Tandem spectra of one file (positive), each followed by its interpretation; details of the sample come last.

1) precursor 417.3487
417.345|100[C26H45N2O2+ precursor]  399.336|8[C26H43N2O+ (H2O lost)]  309.131|5  296.255|7[C18H34NO2+ (C8H11N lost)]  278.890|5
207.147|12[C12H19N2O+]  193.197|5[C14H25+]  191.125|21  190.121|52[C12H16NO+]  189.138|32[C12H17N2+]
Interpretation: Likely formula C26H44N2O2 ([M+H]+, ion C26H45N2O2+). (p = 0.92). tR 7.4 min.
Candidates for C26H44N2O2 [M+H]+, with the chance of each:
  CCCCCCCCCCCCCC(=O)NCCCC(=O)NCCc1ccccc1 (in silico): 0.16
  none of these: 0.84

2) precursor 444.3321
444.333|42[C24H46NO6+ precursor]  428.305|30[C23H42NO6+ (CH4 lost)]  427.306|100[C24H43O6+ (NH3 lost)]  316.184|11  315.179|72[C16H27O6+ (C8H19N lost)]
233.188|11[C16H25O+]  227.135|12  165.093|10[C10H13O2+]  133.085|13  121.065|9[C8H9O+]
Interpretation: Composition C24H46NO6+; not identified further. (p = 1.00). tR 5.5 min.

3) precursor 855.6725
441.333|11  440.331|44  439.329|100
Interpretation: Likely formula C26H44N2O2 ([2M+Na]+, ion C52H88N4NaO4+). This ion alone may not settle the call. (p = 0.91). tR 7.4 min.

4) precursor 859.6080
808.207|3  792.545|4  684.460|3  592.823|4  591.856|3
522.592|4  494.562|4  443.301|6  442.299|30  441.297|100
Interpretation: Composition C52H84NaO8+; not identified further. (p = 0.99). tR 10.6 min.

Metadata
Organism: Cyanobacteria
Acquired on: maXis
Preparation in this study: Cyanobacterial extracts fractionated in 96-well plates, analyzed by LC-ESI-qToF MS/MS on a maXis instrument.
Method: LC-ESI-qToF MS/MS, maXis
Dataset: Cyanobacteria
